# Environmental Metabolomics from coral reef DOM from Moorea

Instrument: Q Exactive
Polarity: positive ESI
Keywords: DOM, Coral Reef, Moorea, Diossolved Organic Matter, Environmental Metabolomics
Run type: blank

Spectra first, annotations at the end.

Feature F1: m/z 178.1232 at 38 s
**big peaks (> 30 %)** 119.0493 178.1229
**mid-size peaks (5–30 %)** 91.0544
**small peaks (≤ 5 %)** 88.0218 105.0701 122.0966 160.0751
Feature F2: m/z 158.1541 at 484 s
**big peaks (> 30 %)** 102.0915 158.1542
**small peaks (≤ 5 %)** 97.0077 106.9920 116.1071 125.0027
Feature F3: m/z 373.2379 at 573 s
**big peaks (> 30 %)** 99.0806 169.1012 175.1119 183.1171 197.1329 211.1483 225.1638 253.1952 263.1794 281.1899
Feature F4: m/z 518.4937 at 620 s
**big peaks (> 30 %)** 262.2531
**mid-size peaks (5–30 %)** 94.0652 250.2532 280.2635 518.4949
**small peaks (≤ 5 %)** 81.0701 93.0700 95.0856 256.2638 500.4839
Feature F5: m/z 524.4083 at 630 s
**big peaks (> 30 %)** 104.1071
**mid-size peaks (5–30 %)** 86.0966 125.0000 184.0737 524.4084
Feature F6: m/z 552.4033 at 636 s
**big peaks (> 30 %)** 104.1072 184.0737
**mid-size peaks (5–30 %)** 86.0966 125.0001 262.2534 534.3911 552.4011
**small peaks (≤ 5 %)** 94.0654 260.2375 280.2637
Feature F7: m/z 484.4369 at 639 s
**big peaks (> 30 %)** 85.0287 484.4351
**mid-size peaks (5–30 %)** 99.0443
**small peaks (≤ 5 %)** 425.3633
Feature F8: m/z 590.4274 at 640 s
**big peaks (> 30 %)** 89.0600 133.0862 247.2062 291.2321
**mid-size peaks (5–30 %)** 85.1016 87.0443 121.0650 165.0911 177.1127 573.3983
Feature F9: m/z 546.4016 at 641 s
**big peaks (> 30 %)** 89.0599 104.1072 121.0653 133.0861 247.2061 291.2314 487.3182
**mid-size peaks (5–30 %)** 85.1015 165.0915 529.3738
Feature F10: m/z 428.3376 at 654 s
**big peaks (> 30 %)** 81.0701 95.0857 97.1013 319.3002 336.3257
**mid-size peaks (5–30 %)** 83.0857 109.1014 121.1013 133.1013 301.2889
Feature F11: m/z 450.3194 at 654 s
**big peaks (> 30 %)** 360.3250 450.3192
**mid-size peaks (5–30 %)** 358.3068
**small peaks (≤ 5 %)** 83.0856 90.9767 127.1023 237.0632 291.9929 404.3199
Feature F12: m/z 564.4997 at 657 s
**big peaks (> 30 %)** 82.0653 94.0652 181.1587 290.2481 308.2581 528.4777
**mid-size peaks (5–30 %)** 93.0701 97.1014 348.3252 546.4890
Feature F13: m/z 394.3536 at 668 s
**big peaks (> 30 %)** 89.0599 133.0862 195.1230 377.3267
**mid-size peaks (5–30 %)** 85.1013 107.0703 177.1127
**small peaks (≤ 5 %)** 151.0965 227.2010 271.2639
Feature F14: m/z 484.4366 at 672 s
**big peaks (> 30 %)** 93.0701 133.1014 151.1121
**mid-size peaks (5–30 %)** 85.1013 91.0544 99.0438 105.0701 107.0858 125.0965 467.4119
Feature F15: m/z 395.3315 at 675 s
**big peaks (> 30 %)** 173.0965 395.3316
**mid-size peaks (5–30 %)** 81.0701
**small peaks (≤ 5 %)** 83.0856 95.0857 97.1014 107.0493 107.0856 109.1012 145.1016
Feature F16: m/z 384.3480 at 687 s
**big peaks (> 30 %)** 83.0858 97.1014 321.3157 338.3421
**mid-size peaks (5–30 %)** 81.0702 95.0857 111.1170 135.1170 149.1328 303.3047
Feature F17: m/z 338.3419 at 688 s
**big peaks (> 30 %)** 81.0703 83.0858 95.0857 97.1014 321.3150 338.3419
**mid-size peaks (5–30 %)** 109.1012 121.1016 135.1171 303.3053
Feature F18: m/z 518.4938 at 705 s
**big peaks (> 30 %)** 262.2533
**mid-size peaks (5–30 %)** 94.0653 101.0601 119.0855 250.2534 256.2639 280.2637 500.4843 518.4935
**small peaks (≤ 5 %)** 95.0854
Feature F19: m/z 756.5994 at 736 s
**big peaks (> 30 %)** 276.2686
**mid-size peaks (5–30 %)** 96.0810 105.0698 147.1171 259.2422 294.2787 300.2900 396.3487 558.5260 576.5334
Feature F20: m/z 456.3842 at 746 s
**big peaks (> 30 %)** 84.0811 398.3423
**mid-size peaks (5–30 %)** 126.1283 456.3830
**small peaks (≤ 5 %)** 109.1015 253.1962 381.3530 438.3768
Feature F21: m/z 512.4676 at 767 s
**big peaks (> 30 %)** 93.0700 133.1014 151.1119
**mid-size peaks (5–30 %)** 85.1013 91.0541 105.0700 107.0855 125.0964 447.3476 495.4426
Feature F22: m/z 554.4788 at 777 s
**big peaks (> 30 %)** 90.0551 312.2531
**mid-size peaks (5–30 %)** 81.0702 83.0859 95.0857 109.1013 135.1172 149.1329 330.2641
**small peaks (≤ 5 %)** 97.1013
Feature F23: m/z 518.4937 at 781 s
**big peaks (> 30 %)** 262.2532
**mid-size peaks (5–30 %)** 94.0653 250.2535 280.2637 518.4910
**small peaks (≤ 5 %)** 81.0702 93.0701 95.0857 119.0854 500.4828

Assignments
F1 (178.1232): Ion formula C11H16NO+; adduct and structure open.
Annotated peaks: 91.0544 = C7H7+ loss of C4H9NO | 105.0701 = C8H9+ loss of C3H7NO | 119.0493 = C8H7O+ loss of C3H9N | 178.1229 = C11H16NO+ (precursor)
F2 (158.1541): C9H20NO+; most likely C9H19NO as [M+H]+. No structure assigned. Estimated probability 0.93.
Annotated peaks: 102.0915 = C5H12NO+ loss of C4H8 | 158.1542 = C9H20NO+ (precursor)
F3 (373.2379): Ion formula C23H33O4+; adduct and structure open.
Annotated peaks: 99.0806 = C6H11O+ | 169.1012 = C13H13+ | 175.1119 = C12H15O+ loss of C11H18O3 | 183.1171 = C14H15+ loss of C9H18O4 | 197.1329 = C15H17+ loss of C8H16O4 | 211.1483 = C16H19+ loss of C7H14O4 | 225.1638 = C17H21+ loss of C6H12O4 | 253.1952 = C19H25+ loss of C4H8O4 | 263.1794 = C20H23+ loss of C3H10O4 | 281.1899 = C20H25O+ loss of C3H8O3
F4 (518.4937): Ion formula C34H64NO2+; adduct and structure open.
Annotated peaks: 94.0652 = C6H8N+ | 250.2532 = C17H32N+ | 262.2531 = C18H32N+ | 280.2635 = C18H34NO+ | 518.4949 = C34H64NO2+ (precursor)
F5 (524.4083): Ion formula C27H59NO6P+; adduct and structure open. Likely class: Glycerophospholipids.
Annotated peaks: 86.0966 = C5H12N+ | 104.1071 = C5H14NO+ | 125.0000 = C2H6O4P+ | 184.0737 = C5H15NO4P+ | 524.4084 = C27H59NO6P+ (precursor)
F6 (552.4033): Level 3: LPC 20:0 | C28H58NO7P | [M+H]+.
Annotated peaks: 86.0966 = C5H12N+ | 94.0654 = C6H8N+ | 104.1072 = C5H14NO+ | 125.0001 = C2H6O4P+ | 184.0737 = C5H15NO4P+ | 262.2534 = C18H32N+ | 534.3911 = C28H57NO6P+ loss of H2O | 552.4011 = C28H59NO7P+ (precursor)
F7 (484.4369): Lipid: CAR 22:0 (C29H57NO4, [M+H]+).
Annotated peaks: 85.0287 = C4H5O2+ | 99.0443 = C5H7O2+ | 425.3633 = C26H49O4+ loss of C3H9N | 484.4351 = C29H58NO4+ (precursor)
F8 (590.4274): Ion formula C31H60NO9+; adduct and structure open. Likely class: Phenol ethers.
Annotated peaks: 85.1016 = C6H13+ | 87.0443 = C4H7O2+ | 121.0650 = C8H9O+ | 165.0911 = C10H13O2+ | 247.2062 = C17H27O+ | 291.2321 = C19H31O2+ | 573.3983 = C31H57O9+ loss of NH3
F9 (546.4016): Ion formula C29H56NO8+; adduct and structure open. Likely class: Benzene and substituted derivatives. Estimated probability 1.00.
Annotated peaks: 85.1015 = C6H13+ | 121.0653 = C8H9O+ | 165.0915 = C10H13O2+ | 247.2061 = C17H27O+ | 291.2314 = C19H31O2+ | 529.3738 = C29H53O8+ loss of NH3
F10 (428.3376): Ion formula C24H46NO5+; adduct and structure open. Estimated probability 0.96.
Annotated peaks: 81.0701 = C6H9+ | 83.0857 = C6H11+ | 95.0857 = C7H11+ | 97.1013 = C7H13+ | 109.1014 = C8H13+ | 121.1013 = C9H13+ | 133.1013 = C10H13+ | 301.2889 = C22H37+ loss of C2H9NO5 | 319.3002 = C22H39O+ loss of C2H7NO4 | 336.3257 = C22H42NO+ loss of C2H4O4
F11 (450.3194): Ion formula C24H45NNaO5+; adduct and structure open. This ion alone may not settle the call. Estimated probability 0.94.
Annotated peaks: 83.0856 = C6H11+ | 450.3192 = C24H45NNaO5+ (precursor)
F12 (564.4997): Ion formula C35H66NO4+; adduct and structure open. Estimated probability 1.00.
Annotated peaks: 82.0653 = C5H8N+ | 93.0701 = C7H9+ | 94.0652 = C6H8N+ | 97.1014 = C7H13+ | 181.1587 = C12H21O+ | 290.2481 = C19H32NO+ | 308.2581 = C19H34NO2+ | 348.3252 = C23H42NO+ | 528.4777 = C35H62NO2+ loss of 2 H2O | 546.4890 = C35H64NO3+ loss of H2O
F13 (394.3536): C21H48NO5+; most likely C21H44O5 as [M+NH4]+. No structure assigned. Likely class: Organooxygen compounds.
Ranked candidates for C21H44O5 [M+NH4]+: 39% 2-[2-[2-(2-tridecoxyethoxy)ethoxy]ethoxy]ethanol, CCCCCCCCCCCCCOCCOCCOCCOCCO | 11% 2-[2-[2-[2-(11-methyldodecoxy)ethoxy]ethoxy]ethoxy]ethanol, CC(C)CCCCCCCCCCOCCOCCOCCOCCO | 3% CCCCCCCCCC(C)CCOCCOCCOCCOCCO (in silico) | 47% none of these
Annotated peaks: 85.1013 = C6H13+ | 107.0703 = C4H11O3+ | 195.1230 = C8H19O5+ loss of C13H29N | 377.3267 = C21H45O5+ loss of NH3
F14 (484.4366): Ion formula probably C29H58NO4+.
Annotated peaks: 85.1013 = C6H13+ | 91.0544 = C7H7+ | 93.0701 = C7H9+ | 99.0438 = C5H7O2+ | 105.0701 = C8H9+ | 107.0858 = C8H11+ | 125.0965 = C8H13O+ | 133.1014 = C10H13+ | 151.1121 = C10H15O+ | 467.4119 = C29H55O4+ loss of NH3
F15 (395.3315): Ion formula C28H43O+; adduct and structure open. Likely class: Steroids and steroid derivatives.
Annotated peaks: 81.0701 = C6H9+ | 83.0856 = C6H11+ | 97.1014 = C7H13+ | 107.0493 = C7H7O+ | 109.1012 = C8H13+ | 145.1016 = C11H13+ | 173.0965 = C12H13O+ | 395.3316 = C28H43O+ (precursor)
F16 (384.3480): C23H46NO3+; most likely C23H45NO3 as [M+H]+. No structure assigned. Estimated probability 0.98.
Ranked candidates for C23H45NO3 [M+H]+: 14% 23-amino-23-oxotricosanoic acid, NC(=O)CCCCCCCCCCCCCCCCCCCCCC(=O)O | 86% none of these
Annotated peaks: 81.0702 = C6H9+ | 83.0858 = C6H11+ | 95.0857 = C7H11+ | 97.1014 = C7H13+ | 111.1170 = C8H15+ | 135.1170 = C10H15+ | 149.1328 = C11H17+ | 303.3047 = C22H39+ loss of CH7NO3 | 321.3157 = C22H41O+ loss of CH5NO2 | 338.3421 = C22H44NO+ loss of CH2O2
F17 (338.3419): Ion formula C22H44NO+; adduct and structure open. Likely class: Fatty Acyls. Estimated probability 1.00.
Annotated peaks: 81.0703 = C6H9+ | 83.0858 = C6H11+ | 95.0857 = C7H11+ | 97.1014 = C7H13+ | 109.1012 = C8H13+ | 121.1016 = C9H13+ | 135.1171 = C10H15+ | 303.3053 = C22H39+ loss of H2O + NH3 | 321.3150 = C22H41O+ loss of NH3 | 338.3419 = C22H44NO+ (precursor)
F18 (518.4938): C34H64NO2+; most likely C34H65NO3 as [M+H-H2O]+. No structure assigned. Likely class: Fatty Acyls. Estimated probability 0.99.
Annotated peaks: 94.0653 = C6H8N+ | 95.0854 = C7H11+ | 101.0601 = C5H9O2+ | 119.0855 = C9H11+ | 250.2534 = C17H32N+ | 256.2639 = C16H34NO+ | 262.2533 = C18H32N+ | 280.2637 = C18H34NO+ | 500.4843 = C34H62NO+ loss of H2O | 518.4935 = C34H64NO2+ (precursor)
F19 (756.5994): C43H82NO9+; most likely C43H81NO9 as [M+H]+. No structure assigned. Likely class: Sphingolipids.
Annotated peaks: 96.0810 = C6H10N+ | 105.0698 = C8H9+ | 147.1171 = C11H15+ | 259.2422 = C19H31+ | 276.2686 = C19H34N+ | 294.2787 = C19H36NO+ | 300.2900 = C18H38NO2+ | 396.3487 = C24H46NO3+ | 558.5260 = C37H68NO2+ loss of C6H14O7 | 576.5334 = C37H70NO3+ loss of C6H12O6
F20 (456.3842): Ion formula C30H50NO2+; adduct and structure open. Likely class: Steroids and steroid derivatives. Estimated probability 0.91.
Ranked candidates for C30H49NO2 [M+H]+: 30% C=CCOC1CCC2(C)C(CCC3C2CCC2(C)C3CC3OC4(CCC(C)CN4)C(C)C32)C1 | 8% C=C(C)OC1CC2C3CC=C4CC(O)CCC4(C)C3CCC2(C)C1C(C)C1CCC(C)CN1 (in silico) | 62% none of these
Annotated peaks: 84.0811 = C5H10N+ | 126.1283 = C8H16N+ | 381.3530 = C28H45+ loss of C2H5NO2 | 398.3423 = C27H44NO+ loss of C3H6O | 456.3830 = C30H50NO2+ (precursor)
F21 (512.4676): Ion formula C31H62NO4+; adduct and structure open.
Annotated peaks: 85.1013 = C6H13+ | 91.0541 = C7H7+ | 93.0700 = C7H9+ | 105.0700 = C8H9+ | 107.0855 = C8H11+ | 125.0964 = C8H13O+ | 133.1014 = C10H13+ | 151.1119 = C10H15O+ | 495.4426 = C31H59O4+ loss of NH3
F22 (554.4788): Ion formula C33H64NO5+; adduct and structure open. Likely class: Carboxylic acids and derivatives. Estimated probability 1.00.
Annotated peaks: 81.0702 = C6H9+ | 83.0859 = C6H11+ | 90.0551 = C3H8NO2+ | 95.0857 = C7H11+ | 97.1013 = C7H13+ | 109.1013 = C8H13+ | 135.1172 = C10H15+ | 149.1329 = C11H17+ | 312.2531 = C18H34NO3+ | 330.2641 = C18H36NO4+
F23 (518.4937): C34H64NO2+; most likely C34H65NO3 as [M+H-H2O]+. No structure assigned. Likely class: Fatty Acyls.
Annotated peaks: 81.0702 = C6H9+ | 93.0701 = C7H9+ | 94.0653 = C6H8N+ | 250.2535 = C17H32N+ | 262.2532 = C18H32N+ | 280.2637 = C18H34NO+ | 500.4828 = C34H62NO+ loss of H2O | 518.4910 = C34H64NO2+ (precursor)
